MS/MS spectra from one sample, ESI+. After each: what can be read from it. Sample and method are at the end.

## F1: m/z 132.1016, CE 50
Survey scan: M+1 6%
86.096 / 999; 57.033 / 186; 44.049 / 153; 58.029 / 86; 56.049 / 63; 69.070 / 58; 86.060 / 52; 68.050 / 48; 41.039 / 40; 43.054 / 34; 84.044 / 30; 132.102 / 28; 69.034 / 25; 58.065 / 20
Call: Formula C6H13NO2, ion [M+H]+. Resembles Leucine (CC(C)CC(N)C(=O)O) but not peak for peak; possibly an isomer. The isomer Norleucine (CCCCC(N)C(=O)O) fits about as well. Compound class: Organic acids and derivatives > Carboxylic acids and derivatives. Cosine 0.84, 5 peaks. Elutes at 19.1 min.
Peak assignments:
41.039 = C3H5+ (C3H9NO2 lost)
43.054 = C3H7+ (C3H7NO2 lost)
44.049 = C2H6N+ (C4H8O2 lost)
69.070 = C5H9+ (CH5NO2 lost)
86.096 = C5H12N+ (CH2O2 lost)
132.102 = C6H14NO2+ precursor

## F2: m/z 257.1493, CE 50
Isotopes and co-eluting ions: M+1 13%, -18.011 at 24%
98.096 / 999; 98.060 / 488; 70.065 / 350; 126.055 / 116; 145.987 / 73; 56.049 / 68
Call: C12H21N2O4+; most likely C12H20N2O4 as [M+H]+. No structure assigned. Class: Carboxylic acids and derivatives. Elutes at 19.1 min.
Possible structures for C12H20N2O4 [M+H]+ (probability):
0.10 CCC(C)C(NC(=O)CN1CCCC1=O)C(=O)O
0.06 CC(C)CC(NC(=O)C1CCCN1C=O)C(=O)O (in silico)
0.05 CCC(C)C(NC(=O)C1CCCN1C=O)C(=O)O (in silico)
0.03 CC(C)CC(NC(=O)CN1CCCC1=O)C(=O)O
0.76 none of these
Peak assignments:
56.049 = C3H6N+
70.065 = C4H8N+
98.060 = C5H8NO+
98.096 = C6H12N+
126.055 = C6H8NO2+

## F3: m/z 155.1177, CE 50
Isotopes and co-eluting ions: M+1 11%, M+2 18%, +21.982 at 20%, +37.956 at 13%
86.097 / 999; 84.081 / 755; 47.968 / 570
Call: The ion is C8H15N2O+. Elutes at 19.1 min.
Peak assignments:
84.081 = C5H10N+ (C3H5NO lost)
86.097 = C5H12N+ (C3H3NO lost)

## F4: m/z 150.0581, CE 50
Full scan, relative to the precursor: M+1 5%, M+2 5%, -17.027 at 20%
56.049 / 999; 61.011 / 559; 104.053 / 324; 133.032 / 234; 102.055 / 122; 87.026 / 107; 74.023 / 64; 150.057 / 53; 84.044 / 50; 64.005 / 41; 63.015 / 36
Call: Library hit: Methionine; C5H11NO2S; [M+H]+; CSCCC(N)C(=O)O. Compound class: Organic acids and derivatives > Carboxylic acids and derivatives. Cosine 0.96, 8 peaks. Elutes at 19.1 min.
Peak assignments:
56.049 = C3H6N+ (C2H6O2S lost)
61.011 = C2H5S+ (C3H7NO2 lost)
74.023 = C2H4NO2+ (C3H8S lost)
84.044 = C4H6NO+ (CH6OS lost)
87.026 = C4H7S+ (CH5NO2 lost)
102.055 = C4H8NO2+ (CH4S lost)
104.053 = C4H10NS+ (CH2O2 lost)
133.032 = C5H9O2S+ (NH3 lost)
150.057 = C5H12NO2S+ precursor

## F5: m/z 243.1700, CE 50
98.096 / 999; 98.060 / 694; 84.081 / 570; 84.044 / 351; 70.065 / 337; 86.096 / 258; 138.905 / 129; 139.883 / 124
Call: The ion is C12H23N2O3+. Elutes at 19.1 min.
Peak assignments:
70.065 = C4H8N+
84.044 = C4H6NO+
84.081 = C5H10N+
86.096 = C5H12N+
98.060 = C5H8NO+
98.096 = C6H12N+

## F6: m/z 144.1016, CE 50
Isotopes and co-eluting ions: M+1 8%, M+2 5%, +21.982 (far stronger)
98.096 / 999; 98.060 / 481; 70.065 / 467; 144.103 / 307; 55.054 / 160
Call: The ion is C7H14NO2+. Class: Carboxylic acids and derivatives. Elutes at 19.1 min.
Peak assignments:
55.054 = C4H7+ (C3H7NO2 lost)
70.065 = C4H8N+ (C3H6O2 lost)
98.060 = C5H8NO+ (C2H6O lost)
98.096 = C6H12N+ (CH2O2 lost)
144.103 = C7H14NO2+ precursor

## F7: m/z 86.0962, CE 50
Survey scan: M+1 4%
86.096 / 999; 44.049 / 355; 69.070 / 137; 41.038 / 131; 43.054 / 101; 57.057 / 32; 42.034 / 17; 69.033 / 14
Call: The ion is C5H12N+. Possibly formed in the source. Elutes at 19.1 min.
Peak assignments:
41.038 = C3H5+ (C2H7N lost)
42.034 = C2H4N+ (C3H8 lost)
43.054 = C3H7+ (C2H5N lost)
44.049 = C2H6N+ (C3H6 lost)
69.070 = C5H9+ (NH3 lost)
86.096 = C5H12N+ precursor

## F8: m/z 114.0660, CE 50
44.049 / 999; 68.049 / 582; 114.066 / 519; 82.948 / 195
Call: C4H8N3O+; most likely C4H7N3O as [M+H]+. No structure assigned. Elutes at 19.1 min.
Possible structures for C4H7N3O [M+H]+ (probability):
0.34 Creatinine, CN1CC(=O)NC1=N
0.66 none of these
Peak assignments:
44.049 = C2H6N+ (C2H2N2O lost)
114.066 = C4H8N3O+ precursor

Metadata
Mass spectrometer: Thermo Orbitrap Exploris 240
Run type: pooled QC
Sample: material: Bacterial cells
Data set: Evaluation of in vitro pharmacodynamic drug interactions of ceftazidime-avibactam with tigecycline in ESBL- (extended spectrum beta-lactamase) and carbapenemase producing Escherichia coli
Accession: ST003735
